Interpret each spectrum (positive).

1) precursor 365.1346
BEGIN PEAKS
(83.049,7) C5H7O+
(85.029,8) C4H5O2+
(99.044,8) C5H7O2+
(101.060,6) C5H9O2+
(110.060,7) C6H8NO+
(111.044,7) C6H7O2+
(124.076,6) C7H10NO+
(125.060,6) C7H9O2+
(130.066,9) C9H8N+
(131.073,6) C9H9N+•
(144.081,11) C10H10N+
(146.060,8) C9H8NO+
(159.092,8) C10H11N2+
(164.071,6) C9H10NO2+
(168.066,6) C8H10NO3+
(170.060,7) C11H8NO+
(172.076,12) C11H10NO+
(188.071,17) C11H10NO2+
(203.082,14) C11H11N2O2+
(210.091,6) C14H12NO+
(214.086,6) C13H12NO2+
(245.093,27) C13H13N2O3+
(274.108,7) C15H16NO4+ loss of C2H5NO3
(287.101,7) C12H17NO7+•
(301.115,10) C13H19NO7+•
(302.103,7) C16H16NO5+ loss of CH5NO2
(303.134,9) C16H19N2O4+ loss of CH2O3
(305.115,8)
(319.129,18) C16H19N2O5+ loss of CH2O2
(329.112,10)
(347.084,6)
(347.124,41) C17H19N2O6+ loss of H2O
(347.161,11)
(348.110,11)
(348.158,12)
(365.134,100) C17H21N2O7+ (precursor)
END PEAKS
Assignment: The ion is C17H21N2O7+. Estimated probability 0.99. Eluted at 2.2 min.

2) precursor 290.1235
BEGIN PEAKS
(81.034,5) C5H5O+
(84.045,9) C4H6NO+
(96.045,7) C5H6NO+
(98.060,8) C5H8NO+
(99.044,5) C5H7O2+
(101.060,3)
(109.029,4) C6H5O2+
(110.060,4)
(111.044,4)
(112.075,4)
(115.075,12) C6H11O2+
(123.080,3)
(126.055,23) C6H8NO2+
(127.039,5) C6H7O3+
(135.044,4) C8H7O2+
(137.060,4) C8H9O2+
(138.055,100) C7H8NO2+
(138.091,7) C8H12NO+
(140.107,7) C8H14NO+
(142.086,4)
(144.066,18) C6H10NO3+
(152.071,10) C8H10NO2+
(166.086,7) C9H12NO2+
(168.066,14) C8H10NO3+
(184.097,15) C9H14NO3+
(186.076,10) C8H12NO4+
(195.066,4) C10H11O4+ loss of C2H9NO3
(209.081,5) C11H13O4+ loss of CH7NO3
(216.123,34) C10H18NO4+ loss of C2H2O3
(227.092,4) C11H15O5+ loss of CH5NO2
(230.139,4)
(237.076,6) C12H13O5+ loss of 2 H2O + NH3
(237.112,6)
(255.087,7) C12H15O6+ loss of H2O + NH3
(255.123,4)
(273.095,5)
END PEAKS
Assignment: The ion is C12H20NO7+. Likely class: Organooxygen compounds. Estimated probability 1.00. Eluted at 2.2 min.

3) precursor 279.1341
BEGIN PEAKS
(83.049,2) C5H7O+
(85.029,2) C4H5O2+
(87.044,2) C4H7O2+
(95.049,3) C6H7O+
(97.028,2) C5H5O2+
(99.044,2) C5H7O2+
(105.070,1) C8H9+
(111.044,3) C6H7O2+
(113.060,2) C6H9O2+
(123.080,2) C8H11O+
(124.076,2) C7H10NO+
(125.060,2) C7H9O2+
(127.039,5) C6H7O3+
(136.076,1) C8H10NO+
(146.060,2) C9H8NO+
(147.092,2) C9H11N2+
(149.024,5) C8H5O3+
(158.082,2) C7H12NO3+
(159.084,3)
(170.081,1) C8H12NO3+
(173.095,2) C12H13O+
(202.106,1)
(216.103,2) C13H14NO2+ loss of CH5NO2
(218.118,2) C13H16NO2+ loss of CH3NO2
(219.115,3)
(229.097,2) C13H13N2O2+ loss of CH6O2
(233.128,4) C13H17N2O2+ loss of CH2O2
(234.112,3) C13H16NO3+ loss of CH3NO
(235.144,2) C13H19N2O2+ loss of CO2
(244.096,1) C14H14NO3+ loss of H2O + NH3
(247.108,3) C13H15N2O3+ loss of CH4O
(261.088,2)
(261.123,16) C14H17N2O3+ loss of H2O
(261.159,2)
(262.108,5) C14H16NO4+ loss of NH3
(279.135,100) C14H19N2O4+ (precursor)
END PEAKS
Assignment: Ion formula probably C14H19N2O4+. Estimated probability 0.79. Eluted at 2.3 min.

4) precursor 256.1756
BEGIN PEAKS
(89.060,100) C4H9O2+ (piece *CCOCCO)
(133.086,69) C6H13O3+ (piece *CCOCCOCCO)
(151.097,7) C6H15O4+ (piece *OCCOCCOCCO)
(177.112,9) C8H17O4+ (piece *CCOCCOCCOCCO)
(195.123,4) C8H19O5+ (piece *OCCOCCOCCOCCO)
(238.105,3)
(238.142,2)
(239.149,72) C10H23O6+ loss of NH3
END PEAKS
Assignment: C10H22O6, seen as [M+NH4]+; assigned to pentaethylene glycol, OCCOCCOCCOCCOCCO. Likely class: Organooxygen compounds. Estimated probability 0.91. Eluted at 2.3 min.
Possible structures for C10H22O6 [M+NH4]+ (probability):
  pentaethylene glycol, OCCOCCOCCOCCOCCO: 0.91
  not listed: 0.09

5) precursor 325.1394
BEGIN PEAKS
(97.028,3) C5H5O2+
(109.065,3) C7H9O+
(110.060,4) C6H8NO+
(111.044,4) C6H7O2+
(124.076,5) C7H10NO+
(131.085,3) C10H11+
(138.055,3) C7H8NO2+
(138.091,4) C8H12NO+
(140.071,4) C7H10NO2+
(145.101,3) C11H13+
(152.071,4) C8H10NO2+
(161.096,3) C11H13O+
(173.096,4) C12H13O+
(190.123,3) C12H16NO+
(218.118,5) C13H16NO2+
(220.097,4) C12H14NO3+
(234.112,4) C13H16NO3+ loss of C2H5NO3
(244.096,4) C14H14NO3+ loss of CH7NO3
(246.113,5) C14H16NO3+ loss of CH5NO3
(247.108,6) C13H15N2O3+ loss of C2H6O3
(261.123,8) C14H17N2O3+ loss of CH2O2 + H2O
(262.106,8)
(263.140,5) C14H19N2O3+ loss of CH2O3
(265.119,8) C13H17N2O4+ loss of C2H4O2
(275.103,7) C14H15N2O4+ loss of CH6O2
(279.098,5) C13H15N2O5+ loss of C2H6O
(279.135,13) C14H19N2O4+ loss of CH2O2
(280.120,6)
(289.117,11)
(290.104,8)
(293.115,9)
(307.093,9)
(307.130,50) C15H19N2O5+ loss of H2O
(307.166,6)
(308.112,16)
(325.141,100) C15H21N2O6+ (precursor)
END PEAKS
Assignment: The ion is C15H21N2O6+. Estimated probability 0.99. Eluted at 2.2 min.

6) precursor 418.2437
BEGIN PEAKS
(83.049,5) C5H7O+
(101.060,20) C5H9O2+
(111.044,49) C6H7O2+
(129.055,58) C6H9O3+
(147.065,29) C6H11O4+
(183.102,26) C10H15O3+
(201.112,100) C10H17O4+
(229.086,2)
(231.101,2)
(245.080,2)
(247.096,2)
(255.159,7) C14H23O4+
(273.111,2)
(291.086,2)
(301.107,3)
(309.098,2)
(311.150,4)
(319.081,5)
(319.118,4)
(329.160,10) C16H25O7+ loss of C4H11NO
(337.091,6)
(337.129,4)
(347.082,3)
(347.112,4)
(355.102,4)
(365.086,6)
(365.124,6)
(383.092,8)
(383.134,3)
(401.101,2)
(401.217,26) C20H33O8+ loss of NH3
END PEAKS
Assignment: The ion is C20H36NO8+. Estimated probability 1.00. Eluted at 2.2 min.

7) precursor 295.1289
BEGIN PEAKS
(99.044,3) C5H7O2+
(109.065,3) C7H9O+
(110.060,3) C6H8NO+
(113.060,3) C6H9O2+
(119.086,3) C9H11+
(124.076,3) C7H10NO+
(125.060,4) C7H9O2+
(140.071,5) C7H10NO2+
(145.101,3) C11H13+
(161.096,4) C11H13O+
(162.091,3) C10H12NO+
(188.107,4) C12H14NO+
(189.090,4)
(192.102,3) C11H14NO2+
(206.117,4) C12H16NO2+ loss of C2H3NO3
(217.097,4) C12H13N2O2+ loss of C2H6O3
(218.082,3) C12H12NO3+ loss of C2H7NO2
(231.114,3) C13H15N2O2+ loss of CH2O2 + H2O
(232.097,6) C13H14NO3+ loss of CH5NO2
(233.129,8) C13H17N2O2+ loss of CH2O3
(234.113,4) C13H16NO3+ loss of CH3NO2
(235.108,6) C12H15N2O3+ loss of C2H4O2
(236.092,3) C12H14NO4+ loss of C2H5NO
(245.092,5) C13H13N2O3+ loss of CH6O2
(249.124,10) C13H17N2O3+ loss of CH2O2
(250.107,6) C13H16NO4+ loss of CH3NO
(250.144,4)
(251.138,4) C13H19N2O3+ loss of CO2
(259.107,6) C14H15N2O3+ loss of 2 H2O
(260.090,4)
(263.103,13) C13H15N2O4+ loss of CH4O
(277.082,3)
(277.119,37) C14H17N2O4+ loss of H2O
(277.154,9)
(278.103,11) C14H16NO5+ loss of NH3
(295.130,100) C14H19N2O5+ (precursor)
END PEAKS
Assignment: The ion is C14H19N2O5+. Estimated probability 1.00. Eluted at 2.3 min.

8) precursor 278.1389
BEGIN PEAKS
(83.049,2)
(84.045,2)
(95.049,2) C6H7O+
(98.060,3) C5H8NO+
(99.044,2) C5H7O2+
(109.065,2)
(110.060,2) C6H8NO+
(111.044,3) C6H7O2+
(123.081,4) C8H11O+
(125.060,2) C7H9O2+
(126.055,3) C6H8NO2+
(128.070,4) C6H10NO2+
(154.050,2)
(158.081,49) C7H12NO3+
(162.092,2) C10H12NO+
(170.081,2) C8H12NO3+
(179.107,3) C11H15O2+ loss of C4H5NO2
(196.097,2) C10H14NO3+ loss of C5H6O
(197.081,2)
(204.087,3)
(207.102,3) C12H15O3+ loss of C3H5NO
(218.117,2) C13H16NO2+ loss of C2H4O2
(225.112,3) C12H17O4+ loss of C3H3N
(228.122,2)
(232.097,2) C13H14NO3+ loss of C2H6O
(232.134,2) C14H18NO2+ loss of CH2O2
(234.148,2) C14H20NO2+ loss of CO2
(243.087,2)
(243.123,2)
(246.113,2)
(246.130,2)
(260.093,3)
(260.129,7) C15H18NO3+ loss of H2O
(260.165,2)
(261.126,3)
(278.140,100) C15H20NO4+ (precursor)
END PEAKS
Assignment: The ion is C15H20NO4+. Estimated probability 1.00. Eluted at 2.2 min.

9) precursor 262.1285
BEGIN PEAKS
(82.066,12) C5H8N+
(84.044,12) C4H6NO+
(97.065,13) C6H9O+
(98.060,12) C5H8NO+
(110.060,15) C6H8NO+
(111.044,19) C6H7O2+
(118.086,17) C5H12NO2+
(121.065,12) C8H9O+
(123.081,18) C8H11O+
(124.076,12) C7H10NO+
(125.060,12) C7H9O2+
(126.055,100) C6H8NO2+
(126.092,36) C7H12NO+
(128.071,16) C6H10NO2+
(142.050,19) C6H8NO3+
(152.071,45) C8H10NO2+
(153.055,16) C8H9O3+
(156.065,13) C7H10NO3+
(166.086,12) C9H12NO2+ loss of C2H8O4
(167.071,22) C9H11O3+ loss of C2H9NO3
(168.066,51) C8H10NO3+ loss of C3H10O3
(170.045,12)
(170.082,23) C8H12NO3+ loss of C3H8O3
(181.086,18) C10H13O3+ loss of CH7NO3
(184.097,20) C9H14NO3+ loss of C2H6O3
(188.092,20) C8H14NO4+ loss of C3H6O2
(194.082,12) C10H12NO3+ loss of CH8O3
(195.066,19) C10H11O4+ loss of CH9NO2
(209.081,25) C11H13O4+ loss of 2 H2O + NH3
(212.092,12) C10H14NO4+ loss of CH6O2
(220.118,29) C9H18NO5+ loss of C2H2O
(226.106,16)
(227.092,41) C11H15O5+ loss of H2O + NH3
(230.101,18)
(244.137,32)
(245.101,19) C11H17O6+ loss of NH3
END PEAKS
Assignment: The ion is C11H20NO6+. Estimated probability 1.00. Eluted at 2.2 min.

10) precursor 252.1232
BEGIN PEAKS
(81.034,3)
(88.039,3)
(97.029,4) C5H5O2+
(102.055,6) C4H8NO2+
(111.044,3)
(113.060,18) C6H9O2+
(125.060,3)
(139.039,6) C7H7O3+
(143.071,3)
(146.060,4) C9H8NO+
(147.064,8)
(152.071,3)
(153.055,6) C8H9O3+ loss of C5H9NO
(156.102,3)
(157.050,3)
(162.091,4) C10H12NO+ loss of C3H6O3
(165.091,4) C10H13O2+ loss of C3H5NO2
(171.065,4) C8H11O4+ loss of C5H7N
(173.082,3)
(174.091,3)
(178.086,4) C10H12NO2+ loss of C3H6O2
(188.106,3)
(190.085,4) C11H12NO2+ loss of C2H6O2
(192.101,6)
(193.072,4)
(206.081,5) C11H12NO3+ loss of C2H6O
(206.117,11) C12H16NO2+ loss of CH2O2
(207.113,4)
(216.102,6) C13H14NO2+ loss of 2 H2O
(217.107,5)
(220.097,6) C12H14NO3+ loss of CH4O
(234.079,6)
(234.112,87) C13H16NO3+ loss of H2O
(234.150,5)
(235.109,4)
(252.123,100) C13H18NO4+ (precursor)
END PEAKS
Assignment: C13H18NO4+; most likely C13H17NO4 as [M+H]+. No structure assigned. Estimated probability 0.87. Eluted at 2.2 min.

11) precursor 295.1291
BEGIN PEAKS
(83.049,3) C5H7O+
(95.049,4) C6H7O+
(105.070,3) C8H9+
(107.086,3) C8H11+
(109.065,3) C7H9O+
(111.044,4) C6H7O2+
(124.076,4) C7H10NO+
(125.060,4) C7H9O2+
(138.091,8) C8H12NO+
(139.040,3) C7H7O3+
(140.071,4) C7H10NO2+
(147.081,3) C10H11O+
(152.071,4) C8H10NO2+
(161.096,3) C11H13O+
(188.107,3) C12H14NO+
(189.089,4)
(190.086,4) C11H12NO2+
(192.102,3) C11H14NO2+
(204.103,3) C12H14NO2+ loss of C2H5NO3
(206.118,3) C12H16NO2+ loss of C2H3NO3
(217.101,4)
(231.112,4) C13H15N2O2+ loss of CH2O2 + H2O
(232.097,6) C13H14NO3+ loss of CH5NO2
(233.130,8) C13H17N2O2+ loss of CH2O3
(234.113,4) C13H16NO3+ loss of CH3NO2
(235.109,6)
(249.124,9) C13H17N2O3+ loss of CH2O2
(250.107,6)
(251.139,4) C13H19N2O3+ loss of CO2
(259.107,6)
(260.092,4) C14H14NO4+ loss of H2O + NH3
(263.103,8) C13H15N2O4+ loss of CH4O
(277.118,33) C14H17N2O4+ loss of H2O
(277.153,8)
(278.101,10)
(295.130,100) C14H19N2O5+ (precursor)
END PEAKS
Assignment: The ion is C14H19N2O5+. Estimated probability 1.00. Eluted at 2.2 min.

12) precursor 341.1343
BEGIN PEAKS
(83.049,11) C5H7O+
(87.044,12) C4H7O2+
(98.060,10) C5H8NO+
(99.044,12) C5H7O2+
(105.070,12) C8H9+
(111.044,21) C6H7O2+
(124.076,13) C7H10NO+
(132.045,16) C8H6NO+
(140.071,11) C7H10NO2+
(145.102,11) C11H13+
(168.065,14) C8H10NO3+
(173.097,13) C12H13O+
(175.076,12) C11H11O2+
(189.091,15) C12H13O2+
(217.085,11)
(231.103,11)
(232.097,11) C13H14NO3+
(234.113,15) C13H16NO3+
(259.099,12)
(260.092,13) C14H14NO4+ loss of CH7NO3
(263.103,15) C13H15N2O4+ loss of C2H6O3
(277.116,20)
(278.103,26) C14H16NO5+ loss of CH5NO2
(279.135,12) C14H19N2O4+ loss of CH2O3
(281.115,14)
(291.098,13) C14H15N2O5+ loss of CH6O2
(295.129,26) C14H19N2O5+ loss of CH2O2
(296.112,15)
(305.112,29)
(306.099,27)
(309.108,13) C14H17N2O6+ loss of CH4O
(323.085,11)
(323.124,75) C15H19N2O6+ loss of H2O
(323.162,18)
(324.110,56)
(341.135,100) C15H21N2O7+ (precursor)
END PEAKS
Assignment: The ion is C15H21N2O7+. Estimated probability 0.98. Eluted at 2.2 min.

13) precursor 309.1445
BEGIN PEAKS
(110.060,3) C6H8NO+
(111.044,3) C6H7O2+
(124.076,5) C7H10NO+
(136.076,3) C8H10NO+
(138.055,3) C7H8NO2+
(140.071,7) C7H10NO2+
(152.071,3) C8H10NO2+
(157.101,3) C12H13+
(176.106,3) C11H14NO+
(203.105,3)
(204.102,4) C12H14NO2+
(206.118,4) C12H16NO2+
(218.118,3) C13H16NO2+ loss of C2H5NO3
(219.117,3)
(220.097,3) C12H14NO3+ loss of C3H7NO2
(232.118,3) C10H18NO5+ loss of C5H3N
(245.127,3)
(246.113,4) C14H16NO3+ loss of CH5NO2
(247.110,3)
(247.146,4)
(248.128,3) C14H18NO3+ loss of CH3NO2
(249.125,5)
(263.103,5) C13H15N2O4+ loss of C2H6O
(263.139,7) C14H19N2O3+ loss of CH2O2
(264.088,3) C13H14NO5+ loss of C2H7N
(264.121,4)
(265.154,3) C14H21N2O3+ loss of CO2
(273.122,4)
(274.106,3)
(277.118,5) C14H17N2O4+ loss of CH4O
(277.149,3)
(291.098,16)
(291.134,32) C15H19N2O4+ loss of H2O
(292.082,4)
(292.120,8)
(309.146,100) C15H21N2O5+ (precursor)
END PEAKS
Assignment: The ion is C15H21N2O5+. Estimated probability 0.99. Eluted at 2.2 min.

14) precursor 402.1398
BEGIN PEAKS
(83.049,17) C5H7O+
(97.028,15) C5H5O2+
(99.044,19) C5H7O2+
(101.060,26) C5H9O2+
(111.044,45) C6H7O2+
(121.065,15) C8H9O+
(127.039,16) C6H7O3+
(129.055,37) C6H9O3+
(141.055,17) C7H9O3+
(147.065,19) C6H11O4+
(189.091,14) C12H13O2+
(201.112,25) C10H17O4+
(202.115,27)
(229.086,22) C14H13O3+
(231.102,20) C14H15O3+
(247.097,18) C14H15O4+
(257.081,18) C15H13O4+
(257.118,15) C16H17O3+
(259.097,19) C15H15O4+
(275.092,28) C15H15O5+
(285.076,15) C16H13O5+
(285.112,19)
(293.103,22) C15H17O6+
(303.087,41) C16H15O6+ loss of CH9NO4
(303.123,28)
(307.082,18) C15H15O7+ loss of C2H9NO3
(321.097,63) C16H17O7+ loss of CH7NO3
(321.134,25)
(331.081,27) C17H15O7+ loss of H9NO3
(331.118,29)
(339.109,44) C16H19O8+ loss of CH5NO2
(349.092,58) C17H17O8+ loss of 2 H2O + NH3
(349.129,43)
(367.103,100) C17H19O9+ loss of H2O + NH3
(367.140,39)
(385.111,48)
END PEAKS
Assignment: C17H24NO10+; most likely C17H20O10 as [M+NH4]+. No structure assigned. Estimated probability 0.97. Eluted at 2.3 min.

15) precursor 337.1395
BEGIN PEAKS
(83.049,5) C5H7O+
(85.029,6) C4H5O2+
(87.044,5) C4H7O2+
(95.049,3) C6H7O+
(97.029,3) C5H5O2+
(99.044,5) C5H7O2+
(101.060,4) C5H9O2+
(109.065,3) C7H9O+
(110.060,4) C6H8NO+
(111.044,4) C6H7O2+
(125.060,3) C7H9O2+
(127.039,3) C6H7O3+
(168.066,3) C8H10NO3+
(177.092,4) C11H13O2+
(230.118,3) C14H16NO2+
(259.109,4)
(263.103,4) C13H15N2O4+ loss of C3H6O2
(273.120,5) C12H19NO6+•
(274.106,4)
(275.139,5) C15H19N2O3+ loss of CH2O3
(277.119,6) C14H17N2O4+ loss of C2H4O2
(277.154,3)
(287.102,3) C15H15N2O4+ loss of CH6O2
(291.095,4)
(291.134,10) C15H19N2O4+ loss of CH2O2
(293.150,5) C15H21N2O4+ loss of CO2
(301.118,9) C16H17N2O4+ loss of 2 H2O
(302.104,3)
(305.114,7) C15H17N2O5+ loss of CH4O
(305.151,4)
(319.092,7)
(319.129,32) C16H19N2O5+ loss of H2O
(319.164,6)
(320.117,10)
(320.158,3)
(337.140,100) C16H21N2O6+ (precursor)
END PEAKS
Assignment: The ion is C16H21N2O6+. Estimated probability 0.98. Eluted at 2.2 min.

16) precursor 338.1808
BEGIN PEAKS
(83.049,8) C5H7O+
(84.045,13) C4H6NO+
(85.028,14) C4H5O2+
(87.044,34) C4H7O2+
(95.049,8) C6H7O+
(98.060,21) C5H8NO+
(99.044,9) C5H7O2+
(100.076,8) C5H10NO+
(101.060,8) C5H9O2+
(109.065,7) C7H9O+
(110.060,12) C6H8NO+
(111.044,21) C6H7O2+
(113.060,7) C6H9O2+
(127.039,8) C6H7O3+
(128.071,18) C6H10NO2+
(130.086,70) C6H12NO2+
(138.055,8) C7H8NO2+
(139.039,10) C7H7O3+
(142.086,8) C7H12NO2+
(146.081,84) C6H12NO3+
(152.071,7) C8H10NO2+
(160.097,28) C7H14NO3+
(182.082,7) C9H12NO3+
(204.123,7) C9H18NO4+
(232.097,8)
(275.104,9)
(288.144,16) C13H22NO6+ loss of CH6O2
(292.121,13)
(293.151,10)
(302.102,8)
(303.098,8)
(306.155,100) C13H24NO7+ loss of CH4O
(320.118,30)
(320.158,12)
(321.108,25)
(321.143,24)
END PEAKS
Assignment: C14H28NO8+; most likely C14H27NO8 as [M+H]+. No structure assigned. Likely class: Organooxygen compounds. Estimated probability 0.96. Eluted at 2.2 min.

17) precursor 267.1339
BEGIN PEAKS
(85.028,2) C4H5O2+
(89.060,2) C4H9O2+
(93.070,2) C7H9+
(99.044,2) C5H7O2+
(105.070,3) C8H9+
(110.060,3) C6H8NO+
(112.076,2) C6H10NO+
(117.055,4) C5H9O3+
(119.086,2) C9H11+
(124.076,4) C7H10NO+
(133.101,2) C10H13+
(138.091,9) C8H12NO+
(147.081,3) C10H11O+
(161.096,3) C11H13O+
(176.071,3) C10H10NO2+ loss of C3H9NO2
(176.107,2) C11H14NO+ loss of C2H5NO3
(178.086,2) C10H12NO2+ loss of C3H7NO2
(180.103,2) C10H14NO2+ loss of C3H5NO2
(189.105,3)
(190.086,2) C11H12NO2+ loss of C2H7NO2
(203.118,2) C12H15N2O+ loss of CH2O2 + H2O
(204.102,3) C12H14NO2+ loss of CH5NO2
(206.118,2) C12H16NO2+ loss of CH3NO2
(207.116,3)
(208.097,4) C11H14NO3+ loss of C2H5NO
(217.099,2)
(221.131,6)
(222.112,4) C12H16NO3+ loss of CH3NO
(222.148,2)
(231.113,5) C13H15N2O2+ loss of 2 H2O
(232.096,3) C13H14NO3+ loss of H2O + NH3
(235.108,6) C12H15N2O3+ loss of CH4O
(249.088,7)
(249.124,35) C13H17N2O3+ loss of H2O
(250.107,8) C13H16NO4+ loss of NH3
(267.135,100) C13H19N2O4+ (precursor)
END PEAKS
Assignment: The ion is C13H19N2O4+. Estimated probability 0.95. Eluted at 2.2 min.

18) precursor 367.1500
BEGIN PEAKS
(85.029,7) C4H5O2+
(95.049,6) C6H7O+
(111.044,7) C6H7O2+
(127.039,6) C6H7O3+
(138.055,6) C7H8NO2+
(144.081,16) C10H10N+
(147.081,6) C10H11O+
(156.081,13) C11H10N+
(157.101,6) C12H13+
(160.075,7) C10H10NO+
(170.060,10) C11H8NO+
(184.076,10) C12H10NO+
(188.071,13) C11H10NO2+
(202.086,17) C12H12NO2+
(215.106,7)
(229.099,21)
(230.081,36) C13H12NO3+
(247.109,17)
(254.082,7) C15H12NO3+
(258.114,10)
(271.106,6) C12H17NO6+•
(289.117,7) C12H19NO7+•
(303.095,8)
(303.130,15)
(304.120,6)
(305.113,6) C15H17N2O5+ loss of C2H6O2
(307.130,7)
(321.107,9)
(321.142,10)
(331.127,15)
(332.113,17) C17H18NO6+ loss of H2O + NH3
(335.125,6) C16H19N2O6+ loss of CH4O
(349.101,22)
(349.140,41) C17H21N2O6+ loss of H2O
(350.129,27)
(367.151,100) C17H23N2O7+ (precursor)
END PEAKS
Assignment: C17H23N2O7+; most likely C17H22N2O7 as [M+H]+. No structure assigned. Estimated probability 0.95. Eluted at 2.1 min.

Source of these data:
Source given for the study: environmental samples
Instrument: Q Exactive
Study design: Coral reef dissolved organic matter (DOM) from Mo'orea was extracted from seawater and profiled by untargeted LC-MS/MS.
Setting: coral reef, Mo'orea
Method: Q Exactive LC-MS/MS, PPL extract
Material: seawater DOM (PPL extract)
Study: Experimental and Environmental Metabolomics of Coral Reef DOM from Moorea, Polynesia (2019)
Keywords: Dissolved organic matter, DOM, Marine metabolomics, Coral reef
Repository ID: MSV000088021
